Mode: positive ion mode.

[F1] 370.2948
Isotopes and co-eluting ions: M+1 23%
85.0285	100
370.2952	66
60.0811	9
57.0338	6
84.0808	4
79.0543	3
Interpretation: Fragments are those of a acylcarnitine. Mass fits CAR 14:1, C21H39NO4, as [M+H]+. It comes off at 318 s. Energy setting: 53.
Fragment ions: 370.2952 = C21H40NO4+ precursor | 85.0285 = C4H5O2+ | 60.0811 = C3H10N+ | 57.0338 = C3H5O+

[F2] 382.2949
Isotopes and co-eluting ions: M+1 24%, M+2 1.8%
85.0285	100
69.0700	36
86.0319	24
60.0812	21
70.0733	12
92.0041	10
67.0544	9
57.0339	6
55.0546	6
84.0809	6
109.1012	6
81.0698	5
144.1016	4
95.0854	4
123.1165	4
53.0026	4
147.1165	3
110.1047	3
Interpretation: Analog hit: CAR 18:2 | [M+H]+ | delta -42.0470 | -C3H6. (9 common, 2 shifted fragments) So [M+H]+ of C22H39NO4. The scaffold is a hypothesis. It comes off at 318 s. Energy setting: 53.
Fragment ions: 147.1165 = C11H15+ | 144.1016 = C7H14NO2+ | 123.1165 = C9H15+ | 109.1012 = C8H13+ | 95.0854 = C7H11+ | 85.0285 = C4H5O2+ | 81.0698 = C6H9+ | 69.0700 = C5H9+ | 67.0544 = C5H7+ | 60.0812 = C3H10N+ | 57.0339 = C3H5O+ | 55.0546 = C4H7+

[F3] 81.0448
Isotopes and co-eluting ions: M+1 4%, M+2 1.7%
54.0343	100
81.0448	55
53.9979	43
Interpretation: C4H5N2+; most likely C4H4N2 as [M+H]+. No structure assigned. Confidence 0.97. It comes off at 321 s. Energy setting: 53.
Fragment ions: 81.0448 = C4H5N2+ precursor | 54.0343 = C3H4N+ (HCN lost)
Candidates for C4H4N2 [M+H]+, with the chance of each: Pyrimidine, c1cncnc1 0.37 | Pyrazine, c1cnccn1 0.18 | Pyridazine, c1ccnnc1 0.10 | none of these 0.35

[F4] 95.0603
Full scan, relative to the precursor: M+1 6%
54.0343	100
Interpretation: The ion is C5H7N2+. Confidence 0.97. It comes off at 321 s. Energy setting: 53.
Fragment ions: 54.0343 = C3H4N+ (C2H3N lost)

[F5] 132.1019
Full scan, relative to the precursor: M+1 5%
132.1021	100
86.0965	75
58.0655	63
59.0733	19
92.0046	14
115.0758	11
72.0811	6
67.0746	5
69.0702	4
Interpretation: C6H14NO2+; most likely C6H13NO2 as [M+H]+. No structure assigned. Confidence 0.88. It comes off at 324 s. Energy setting: 53.
Fragment ions: 132.1021 = C6H14NO2+ precursor | 115.0758 = C6H11O2+ (NH3 lost) | 86.0965 = C5H12N+ (CH2O2 lost) | 72.0811 = C4H10N+ (C2H4O2 lost) | 69.0702 = C5H9+ (CH5NO2 lost) | 58.0655 = C3H8N+ (C3H6O2 lost)
Candidates for C6H13NO2 [M+H]+, with the chance of each: Alanine betaine, CC(C(=O)[O-])[N+](C)(C)C 0.19 | Leucine, CC(C)CC(N)C(=O)O 0.06 | Isoleucine, CCC(C)C(N)C(=O)O 0.06 | none of these 0.69

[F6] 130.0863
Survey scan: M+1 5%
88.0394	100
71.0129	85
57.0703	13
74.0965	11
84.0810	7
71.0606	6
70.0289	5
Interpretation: C6H12NO2+; most likely C6H11NO2 as [M+H]+. No structure assigned. Confidence 0.95. It comes off at 325 s. Energy setting: 53.
Fragment ions: 88.0394 = C3H6NO2+ (C3H6 lost) | 84.0810 = C5H10N+ (CH2O2 lost) | 74.0965 = C4H12N+ (C2O2 lost) | 71.0129 = C3H3O2+ (C3H9N lost) | 70.0289 = C3H4NO+ (C3H8O lost) | 57.0703 = C4H9+ (C2H3NO2 lost)
Candidates for C6H11NO2 [M+H]+, with the chance of each: CC(C)NC(=O)C=CO (in silico) 0.09 | 3-propoxyprop-2-enamide, CCCOC=CC(N)=O 0.03 | 3-hydroxy-N-propylprop-2-enamide, CCCNC(=O)C=CO 0.03 | none of these 0.85

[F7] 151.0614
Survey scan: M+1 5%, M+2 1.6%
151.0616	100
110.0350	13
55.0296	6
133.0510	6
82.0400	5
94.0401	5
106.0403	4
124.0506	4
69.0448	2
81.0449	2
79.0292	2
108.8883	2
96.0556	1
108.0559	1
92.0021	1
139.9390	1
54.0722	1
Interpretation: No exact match. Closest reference: Hypoxanthine, O=c1[nH]cnc2[nH]cnc12 ([M+H]+ 137.0458), shifted by +14.0157 (+CH2). 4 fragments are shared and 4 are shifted. So [M+H]+ of C6H6N4O. Treat the relationship as a lead only. It comes off at 327 s. Energy setting: 53.
Fragment ions: 151.0616 = C6H7N4O+ precursor | 133.0510 = C6H5N4+ (H2O lost) | 124.0506 = C5H6N3O+ (HCN lost) | 110.0350 = C4H4N3O+ (C2H3N lost) | 108.0559 = C5H6N3+ (HNCO lost) | 106.0403 = C5H4N3+ (CH3NO lost) | 96.0556 = C4H6N3+ (C2HNO lost) | 94.0401 = C4H4N3+ (C2H3NO lost) | 82.0400 = C3H4N3+ (C3H3NO lost) | 81.0449 = C4H5N2+ (C2H2N2O lost) | 79.0292 = C4H3N2+ (C2H4N2O lost) | 69.0448 = C3H5N2+ (C3H2N2O lost) | 55.0296 = C2H3N2+ (C4H4N2O lost)

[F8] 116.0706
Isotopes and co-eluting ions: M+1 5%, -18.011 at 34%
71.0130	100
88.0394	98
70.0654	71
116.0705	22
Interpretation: C5H10NO2+; most likely C5H9NO2 as [M+H]+. No structure assigned. Confidence 0.97. It comes off at 328 s. Energy setting: 53.
Fragment ions: 116.0705 = C5H10NO2+ precursor | 88.0394 = C3H6NO2+ (C2H4 lost) | 71.0130 = C3H3O2+ (C2H7N lost) | 70.0654 = C4H8N+ (CH2O2 lost)

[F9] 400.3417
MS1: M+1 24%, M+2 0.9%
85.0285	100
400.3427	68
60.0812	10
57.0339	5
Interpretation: The ion is C23H46NO4+. Likely class: Fatty Acyls. Confidence 1.00. It comes off at 334 s. Energy setting: 53.
Fragment ions: 400.3427 = C23H46NO4+ precursor | 85.0285 = C4H5O2+ | 60.0812 = C3H10N+ | 57.0339 = C3H5O+

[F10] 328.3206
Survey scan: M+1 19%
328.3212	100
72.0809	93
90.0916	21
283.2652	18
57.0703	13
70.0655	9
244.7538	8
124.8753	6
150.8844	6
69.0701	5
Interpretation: C20H42NO2+; most likely C20H41NO2 as [M+H]+. No structure assigned. Confidence 0.97. It comes off at 334 s. Energy setting: 53.
Fragment ions: 328.3212 = C20H42NO2+ precursor | 90.0916 = C4H12NO+ | 72.0809 = C4H10N+ | 70.0655 = C4H8N+ | 69.0701 = C5H9+ | 57.0703 = C4H9+
Candidates for C20H41NO2 [M+H]+, with the chance of each: 2-(dimethylamino)ethyl hexadecanoate, CCCCCCCCCCCCCCCC(=O)OCCN(C)C 0.16 | 1-(dimethylamino)ethyl hexadecanoate, CCCCCCCCCCCCCCCC(=O)OC(C)N(C)C 0.09 | none of these 0.75

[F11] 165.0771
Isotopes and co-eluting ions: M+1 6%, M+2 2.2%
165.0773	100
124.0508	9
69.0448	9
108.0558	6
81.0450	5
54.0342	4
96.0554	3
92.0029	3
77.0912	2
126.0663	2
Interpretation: The ion is C7H9N4O+. Confidence 1.00. It comes off at 337 s. Energy setting: 53.
Fragment ions: 165.0773 = C7H9N4O+ precursor | 126.0663 = C5H8N3O+ (C2HN lost) | 124.0508 = C5H6N3O+ (C2H3N lost) | 108.0558 = C5H6N3+ (C2H3NO lost) | 96.0554 = C4H6N3+ (C3H3NO lost) | 81.0450 = C4H5N2+ (C3H4N2O lost) | 69.0448 = C3H5N2+ (C4H4N2O lost) | 54.0342 = C3H4N+ (C4H5N3O lost)

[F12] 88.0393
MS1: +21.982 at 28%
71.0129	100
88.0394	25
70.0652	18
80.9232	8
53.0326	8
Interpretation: The ion is C3H6NO2+. Confidence 1.00. It comes off at 338 s. Energy setting: 53.
Fragment ions: 88.0394 = C3H6NO2+ precursor | 71.0129 = C3H3O2+ (NH3 lost)

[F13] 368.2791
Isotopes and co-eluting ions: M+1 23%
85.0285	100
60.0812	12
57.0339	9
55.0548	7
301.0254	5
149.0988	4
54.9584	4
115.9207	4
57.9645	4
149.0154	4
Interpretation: The ion is C21H38NO4+. Confidence 1.00. It comes off at 340 s. Energy setting: 53.
Fragment ions: 85.0285 = C4H5O2+ | 60.0812 = C3H10N+ | 57.0339 = C3H5O+ | 55.0548 = C4H7+

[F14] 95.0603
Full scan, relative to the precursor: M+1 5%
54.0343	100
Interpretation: The ion is C5H7N2+. May be an in-source fragment. Confidence 1.00. It comes off at 343 s. Energy setting: 53.
Fragment ions: 54.0343 = C3H4N+ (C2H3N lost)

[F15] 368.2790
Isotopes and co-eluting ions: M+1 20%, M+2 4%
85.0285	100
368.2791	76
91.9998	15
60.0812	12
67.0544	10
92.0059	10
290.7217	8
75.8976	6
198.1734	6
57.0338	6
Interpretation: The ion is C21H38NO4+. Likely class: Fatty Acyls. Confidence 1.00. It comes off at 344 s. Energy setting: 53.
Fragment ions: 368.2791 = C21H38NO4+ precursor | 85.0285 = C4H5O2+ | 67.0544 = C5H7+ | 60.0812 = C3H10N+ | 57.0338 = C3H5O+

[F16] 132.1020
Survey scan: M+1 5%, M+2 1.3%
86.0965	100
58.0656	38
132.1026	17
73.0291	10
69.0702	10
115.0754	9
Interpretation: C6H14NO2+; most likely C6H13NO2 as [M+H]+. No structure assigned. Confidence 0.77. It comes off at 347 s. Energy setting: 53.
Fragment ions: 132.1026 = C6H14NO2+ precursor | 115.0754 = C6H11O2+ (NH3 lost) | 86.0965 = C5H12N+ (CH2O2 lost) | 73.0291 = C3H5O2+ (C3H9N lost) | 69.0702 = C5H9+ (CH5NO2 lost) | 58.0656 = C3H8N+ (C3H6O2 lost)
Candidates for C6H13NO2 [M+H]+, with the chance of each: Isoleucine, CCC(C)C(N)C(=O)O 0.27 | none of these 0.73

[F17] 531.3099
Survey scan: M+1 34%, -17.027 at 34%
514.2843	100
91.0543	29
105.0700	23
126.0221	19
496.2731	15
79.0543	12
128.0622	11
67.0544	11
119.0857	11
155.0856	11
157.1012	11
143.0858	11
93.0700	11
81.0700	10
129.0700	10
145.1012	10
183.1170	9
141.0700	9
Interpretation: Tentative composition C26H47N2O7S+. Another ion of the same compound would help confirm this. Confidence 0.74. It comes off at 347 s. Energy setting: 53.
Fragment ions: 514.2843 = C26H44NO7S+ (NH3 lost) | 496.2731 = C26H42NO6S+ (H2O + NH3 lost) | 183.1170 = C14H15+ | 157.1012 = C12H13+ | 155.0856 = C12H11+ | 145.1012 = C11H13+ | 143.0858 = C11H11+ | 141.0700 = C11H9+ | 129.0700 = C10H9+ | 128.0622 = C10H8+• | 126.0221 = C2H8NO3S+ | 119.0857 = C9H11+ | 105.0700 = C8H9+ | 93.0700 = C7H9+ | 91.0543 = C7H7+ | 81.0700 = C6H9+ | 79.0543 = C6H7+ | 67.0544 = C5H7+

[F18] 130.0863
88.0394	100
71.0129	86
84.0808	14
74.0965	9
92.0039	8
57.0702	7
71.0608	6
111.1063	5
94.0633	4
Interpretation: C6H12NO2+; most likely C6H11NO2 as [M+H]+. No structure assigned. Confidence 0.94. It comes off at 347 s. Energy setting: 53.
Fragment ions: 88.0394 = C3H6NO2+ (C3H6 lost) | 84.0808 = C5H10N+ (CH2O2 lost) | 74.0965 = C4H12N+ (C2O2 lost) | 71.0129 = C3H3O2+ (C3H9N lost) | 57.0702 = C4H9+ (C2H3NO2 lost)
Candidates for C6H11NO2 [M+H]+, with the chance of each: CC(C)NC(=O)C=CO (in silico) 0.09 | 3-propoxyprop-2-enamide, CCCOC=CC(N)=O 0.03 | 3-hydroxy-N-propylprop-2-enamide, CCCNC(=O)C=CO 0.03 | none of these 0.85

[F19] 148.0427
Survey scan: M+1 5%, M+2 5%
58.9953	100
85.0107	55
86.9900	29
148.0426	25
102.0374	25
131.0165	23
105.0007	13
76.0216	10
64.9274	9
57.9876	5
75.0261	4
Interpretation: The ion is C5H10NO2S+. Confidence 1.00. It comes off at 350 s. Energy setting: 53.
Fragment ions: 148.0426 = C5H10NO2S+ precursor | 131.0165 = C5H7O2S+ (NH3 lost) | 105.0007 = C3H5O2S+ (C2H5N lost) | 102.0374 = C4H8NS+ (CH2O2 lost) | 86.9900 = C3H3OS+ (C2H7NO lost) | 85.0107 = C4H5S+ (CH5NO2 lost) | 76.0216 = C2H6NS+ (C3H4O2 lost) | 75.0261 = C3H7S+ (C2H3NO2 lost) | 58.9953 = C2H3S+ (C3H7NO2 lost)

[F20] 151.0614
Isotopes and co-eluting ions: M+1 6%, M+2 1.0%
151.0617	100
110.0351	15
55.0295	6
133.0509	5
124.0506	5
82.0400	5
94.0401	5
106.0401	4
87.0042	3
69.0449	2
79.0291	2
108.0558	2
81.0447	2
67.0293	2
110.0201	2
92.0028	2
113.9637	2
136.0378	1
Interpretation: The ion is C6H7N4O+. Confidence 1.00. It comes off at 350 s. Energy setting: 53.
Fragment ions: 151.0617 = C6H7N4O+ precursor | 136.0378 = C5H4N4O+• | 133.0509 = C6H5N4+ (H2O lost) | 124.0506 = C5H6N3O+ (HCN lost) | 110.0351 = C4H4N3O+ (C2H3N lost) | 108.0558 = C5H6N3+ (HNCO lost) | 106.0401 = C5H4N3+ (CH3NO lost) | 94.0401 = C4H4N3+ (C2H3NO lost) | 82.0400 = C3H4N3+ (C3H3NO lost) | 81.0447 = C4H5N2+ (C2H2N2O lost) | 79.0291 = C4H3N2+ (C2H4N2O lost) | 69.0449 = C3H5N2+ (C3H2N2O lost) | 67.0293 = C3H3N2+ (C3H4N2O lost) | 55.0295 = C2H3N2+ (C4H4N2O lost)

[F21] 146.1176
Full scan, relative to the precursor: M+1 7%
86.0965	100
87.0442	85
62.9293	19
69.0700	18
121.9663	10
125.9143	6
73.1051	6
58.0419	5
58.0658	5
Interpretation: The ion is C7H16NO2+. Confidence 1.00. It comes off at 356 s. Energy setting: 53.
Fragment ions: 87.0442 = C4H7O2+ (C3H9N lost) | 86.0965 = C5H12N+ (C2H4O2 lost) | 69.0700 = C5H9+ (C2H7NO2 lost) | 58.0658 = C3H8N+ (C4H8O2 lost)

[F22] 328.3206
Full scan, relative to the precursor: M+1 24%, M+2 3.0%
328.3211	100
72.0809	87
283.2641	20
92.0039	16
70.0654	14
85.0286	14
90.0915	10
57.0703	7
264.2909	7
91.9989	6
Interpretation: C20H42NO2+; most likely C20H41NO2 as [M+H]+. No structure assigned. Confidence 0.96. It comes off at 357 s. Energy setting: 53.
Fragment ions: 328.3211 = C20H42NO2+ precursor | 283.2641 = C18H35O2+ (C2H7N lost) | 90.0915 = C4H12NO+ | 85.0286 = C4H5O2+ | 72.0809 = C4H10N+ | 70.0654 = C4H8N+ | 57.0703 = C4H9+
Candidates for C20H41NO2 [M+H]+, with the chance of each: 2-(dimethylamino)ethyl hexadecanoate, CCCCCCCCCCCCCCCC(=O)OCCN(C)C 0.16 | 1-(dimethylamino)ethyl hexadecanoate, CCCCCCCCCCCCCCCC(=O)OC(C)N(C)C 0.09 | none of these 0.75

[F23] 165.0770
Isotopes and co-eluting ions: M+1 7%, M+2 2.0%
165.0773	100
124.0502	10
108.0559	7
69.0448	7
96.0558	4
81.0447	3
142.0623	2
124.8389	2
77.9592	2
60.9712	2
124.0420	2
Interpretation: The ion is C7H9N4O+. Confidence 1.00. It comes off at 359 s. Energy setting: 53.
Fragment ions: 165.0773 = C7H9N4O+ precursor | 124.0502 = C5H6N3O+ (C2H3N lost) | 108.0559 = C5H6N3+ (C2H3NO lost) | 96.0558 = C4H6N3+ (C3H3NO lost) | 81.0447 = C4H5N2+ (C3H4N2O lost) | 69.0448 = C3H5N2+ (C4H4N2O lost)

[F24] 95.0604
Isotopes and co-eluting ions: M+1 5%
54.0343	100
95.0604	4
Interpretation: The ion is C5H7N2+. Confidence 1.00. It comes off at 366 s. Energy setting: 53.
Fragment ions: 95.0604 = C5H7N2+ precursor | 54.0343 = C3H4N+ (C2H3N lost)

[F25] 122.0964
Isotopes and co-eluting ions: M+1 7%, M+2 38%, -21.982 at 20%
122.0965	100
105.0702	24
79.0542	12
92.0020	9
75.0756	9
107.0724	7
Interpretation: The ion is C8H12N+. Confidence 1.00. It comes off at 367 s. Energy setting: 53.
Fragment ions: 122.0965 = C8H12N+ precursor | 105.0702 = C8H9+ (NH3 lost) | 79.0542 = C6H7+ (C2H5N lost)

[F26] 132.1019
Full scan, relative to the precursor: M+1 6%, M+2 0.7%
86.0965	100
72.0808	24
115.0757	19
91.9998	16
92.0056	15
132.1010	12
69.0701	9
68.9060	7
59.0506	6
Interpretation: C6H14NO2+; most likely C6H13NO2 as [M+H]+. No structure assigned. Confidence 0.85. It comes off at 370 s. Energy setting: 53.
Fragment ions: 132.1010 = C6H14NO2+ precursor | 115.0757 = C6H11O2+ (NH3 lost) | 86.0965 = C5H12N+ (CH2O2 lost) | 72.0808 = C4H10N+ (C2H4O2 lost) | 69.0701 = C5H9+ (CH5NO2 lost)
Candidates for C6H13NO2 [M+H]+, with the chance of each: Leucine, CC(C)CC(N)C(=O)O 0.11 | Isoleucine, CCC(C)C(N)C(=O)O 0.07 | none of these 0.82

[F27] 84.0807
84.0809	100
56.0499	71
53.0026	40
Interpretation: The ion is C5H10N+. May be an in-source fragment. Confidence 1.00. It comes off at 373 s. Energy setting: 53.
Fragment ions: 84.0809 = C5H10N+ precursor | 56.0499 = C3H6N+ (C2H4 lost)

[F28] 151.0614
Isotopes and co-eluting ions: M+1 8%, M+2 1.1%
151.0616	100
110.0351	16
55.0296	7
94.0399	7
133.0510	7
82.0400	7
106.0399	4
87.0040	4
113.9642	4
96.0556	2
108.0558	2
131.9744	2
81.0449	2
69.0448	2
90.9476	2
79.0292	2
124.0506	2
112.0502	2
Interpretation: The ion is C6H7N4O+. Confidence 1.00. It comes off at 373 s. Energy setting: 53.
Fragment ions: 151.0616 = C6H7N4O+ precursor | 133.0510 = C6H5N4+ (H2O lost) | 124.0506 = C5H6N3O+ (HCN lost) | 112.0502 = C4H6N3O+ (C2HN lost) | 110.0351 = C4H4N3O+ (C2H3N lost) | 108.0558 = C5H6N3+ (HNCO lost) | 106.0399 = C5H4N3+ (CH3NO lost) | 96.0556 = C4H6N3+ (C2HNO lost) | 94.0399 = C4H4N3+ (C2H3NO lost) | 82.0400 = C3H4N3+ (C3H3NO lost) | 81.0449 = C4H5N2+ (C2H2N2O lost) | 79.0292 = C4H3N2+ (C2H4N2O lost) | 69.0448 = C3H5N2+ (C3H2N2O lost) | 55.0296 = C2H3N2+ (C4H4N2O lost)

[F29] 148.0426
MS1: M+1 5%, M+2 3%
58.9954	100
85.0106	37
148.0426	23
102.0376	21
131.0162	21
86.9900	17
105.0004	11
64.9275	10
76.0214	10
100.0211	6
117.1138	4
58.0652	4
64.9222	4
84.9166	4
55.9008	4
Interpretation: The ion is C5H10NO2S+. Confidence 1.00. It comes off at 373 s. Energy setting: 53.
Fragment ions: 148.0426 = C5H10NO2S+ precursor | 131.0162 = C5H7O2S+ (NH3 lost) | 105.0004 = C3H5O2S+ (C2H5N lost) | 102.0376 = C4H8NS+ (CH2O2 lost) | 100.0211 = C4H6NS+ (CH4O2 lost) | 86.9900 = C3H3OS+ (C2H7NO lost) | 85.0106 = C4H5S+ (CH5NO2 lost) | 76.0214 = C2H6NS+ (C3H4O2 lost) | 58.9954 = C2H3S+ (C3H7NO2 lost)

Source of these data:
Instrument: Thermo Q Exactive Orbitrap
Run type: pooled QC
Run details: treatment group: Quality Control; material: Duodenum; sample source: Quality Control; chromatography: HILIC; Merck SeQuant ZIC-HILIC (150 x 2.1 mm, 5 µm)
Data set: Rapid modulation of gut microbiota composition by hypothalamic circuits in mice
